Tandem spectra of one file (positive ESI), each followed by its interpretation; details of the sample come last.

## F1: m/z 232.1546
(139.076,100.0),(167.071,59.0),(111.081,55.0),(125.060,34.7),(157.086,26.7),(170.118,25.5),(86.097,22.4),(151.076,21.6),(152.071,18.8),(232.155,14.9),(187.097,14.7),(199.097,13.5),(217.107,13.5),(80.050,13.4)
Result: The ion is C11H22NO4+. Confidence 1.00. RT = 2.3 min

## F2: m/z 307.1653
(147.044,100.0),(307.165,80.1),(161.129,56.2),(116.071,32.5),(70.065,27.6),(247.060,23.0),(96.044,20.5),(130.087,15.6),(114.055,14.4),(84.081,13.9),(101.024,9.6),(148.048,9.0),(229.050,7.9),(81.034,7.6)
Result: Likely formula C16H22N2O4 ([M+H]+, ion C16H23N2O4+). Confidence 0.95. RT = 2.3 min

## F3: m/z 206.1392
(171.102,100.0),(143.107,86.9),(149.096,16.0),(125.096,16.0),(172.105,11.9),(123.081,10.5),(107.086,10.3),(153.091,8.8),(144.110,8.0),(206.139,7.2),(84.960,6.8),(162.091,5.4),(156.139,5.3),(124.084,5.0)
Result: Likely formula C9H16O4 ([M+NH4]+, ion C9H20NO4+). Confidence 0.93. RT = 2.3 min.
Possible structures for C9H16O4 [M+NH4]+ (probability): 2-hydroxy-7-methyl-6-oxooctanoic acid, CC(C)C(=O)CCCC(O)C(=O)O, p=5% | 2-propan-2-ylhexanedioic acid, CC(C)C(CCCC(=O)O)C(=O)O, p=5% | Azelaic acid, O=C(O)CCCCCCCC(=O)O, p=4% | 2-hydroxy-3-methyl-3-(oxolan-2-yl)butanoic acid, CC(C)(C1CCCO1)C(O)C(=O)O, p=3% | 2-hydroxy-5-methyl-2-(2-oxoethyl)hexanoic acid, CC(C)CCC(O)(CC=O)C(=O)O, p=3% | something else, p=80%

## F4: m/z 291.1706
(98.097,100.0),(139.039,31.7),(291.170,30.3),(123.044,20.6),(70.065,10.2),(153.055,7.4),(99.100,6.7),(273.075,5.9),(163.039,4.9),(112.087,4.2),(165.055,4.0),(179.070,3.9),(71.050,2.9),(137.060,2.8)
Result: The ion is C16H23N2O3+. Confidence 0.99. RT = 2.3 min

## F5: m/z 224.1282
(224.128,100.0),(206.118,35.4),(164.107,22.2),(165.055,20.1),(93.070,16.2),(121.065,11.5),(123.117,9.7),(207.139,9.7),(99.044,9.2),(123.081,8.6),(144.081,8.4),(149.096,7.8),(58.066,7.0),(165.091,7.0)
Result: The ion is C12H18NO3+. Confidence 0.99. RT = 2.3 min

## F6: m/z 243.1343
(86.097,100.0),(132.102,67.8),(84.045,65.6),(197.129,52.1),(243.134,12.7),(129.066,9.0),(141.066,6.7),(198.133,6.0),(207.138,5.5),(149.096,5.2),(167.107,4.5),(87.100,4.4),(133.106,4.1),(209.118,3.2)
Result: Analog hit: Pyroglutamylvaline | CC(C)C(NC(=O)C1CCC(=O)N1)C(=O)O | [M+H]+ | delta +14.0157 | +CH2. Formula C11H18N2O4, [M+H]+. Most simply one more CH2 (methylated form or homolog), position undetermined. The scaffold is a hypothesis. RT = 2.4 min

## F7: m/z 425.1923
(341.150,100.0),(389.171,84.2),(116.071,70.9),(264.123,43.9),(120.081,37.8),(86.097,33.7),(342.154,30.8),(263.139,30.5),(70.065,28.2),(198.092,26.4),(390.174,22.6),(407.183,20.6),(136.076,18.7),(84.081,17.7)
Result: Likely formula C20H28N2O8 ([M+H]+, ion C20H29N2O8+). Confidence 0.93. RT = 2.4 min.
Possible structures for C20H28N2O8 [M+H]+ (probability): O=C(CNC(Cc1ccccc1)C(=O)N1CCCC1C(=O)O)C(O)C(O)C(O)CO (in silico), p=13% | O=C(O)C1CCCN1C(=O)C(Cc1ccccc1)NCC1(O)OC(CO)C(O)C1O (in silico), p=4% | something else, p=83%

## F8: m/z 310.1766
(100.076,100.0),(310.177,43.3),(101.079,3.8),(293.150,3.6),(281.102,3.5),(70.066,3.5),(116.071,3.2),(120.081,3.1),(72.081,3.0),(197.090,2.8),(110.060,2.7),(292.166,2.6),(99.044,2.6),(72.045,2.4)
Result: Ion formula probably C15H24N3O4+. Confidence 0.66. RT = 2.3 min.
Possible structures (probability): 2-amino-4-methoxy-5-(3-morpholin-4-ylpropoxy)benzamide, COc1cc(N)c(C(N)=O)cc1OCCCN1CCOCC1 as [M+H]+, p=10% | 2-[(2-morpholin-4-ylacetyl)amino]-3-phenylpropanoic acid, O=C(CN1CCOCC1)NC(Cc1ccccc1)C(=O)O as [M+NH4]+, p=9% | something else, p=81%

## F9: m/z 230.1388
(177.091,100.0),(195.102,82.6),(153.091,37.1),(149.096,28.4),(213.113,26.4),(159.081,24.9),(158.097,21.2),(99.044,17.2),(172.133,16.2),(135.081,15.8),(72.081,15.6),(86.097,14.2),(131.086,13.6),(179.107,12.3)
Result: The ion is C11H20NO4+. Confidence 1.00. RT = 2.4 min

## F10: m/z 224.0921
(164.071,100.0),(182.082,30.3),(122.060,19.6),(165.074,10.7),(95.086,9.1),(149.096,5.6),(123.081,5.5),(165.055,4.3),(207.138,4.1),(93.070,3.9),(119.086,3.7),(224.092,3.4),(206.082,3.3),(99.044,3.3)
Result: The ion is C11H14NO4+. Class: Phenylpropanoic acids. Confidence 1.00. RT = 2.4 min

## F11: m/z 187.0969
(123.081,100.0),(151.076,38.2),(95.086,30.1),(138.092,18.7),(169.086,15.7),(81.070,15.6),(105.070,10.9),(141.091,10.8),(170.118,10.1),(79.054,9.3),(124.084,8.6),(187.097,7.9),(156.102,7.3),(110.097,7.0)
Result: The ion is C9H15O4+. Confidence 0.99. RT = 2.3 min

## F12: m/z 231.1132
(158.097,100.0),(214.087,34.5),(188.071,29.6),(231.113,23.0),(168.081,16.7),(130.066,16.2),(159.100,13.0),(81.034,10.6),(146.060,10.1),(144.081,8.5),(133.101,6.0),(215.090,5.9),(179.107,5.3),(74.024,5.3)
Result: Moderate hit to Tetrahydroharman-3-carboxylic acid, CC1NC(C(=O)O)Cc2c1[nH]c1ccccc21; C13H14N2O2 as [M+H]+. The formula is firmer than the structure. RT = 2.4 min

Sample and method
Species: Homo sapiens
Instrument: Q Exactive
Study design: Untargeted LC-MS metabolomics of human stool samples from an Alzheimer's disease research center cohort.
Material: stool
Dataset: U19 Stanford ADRC Samples
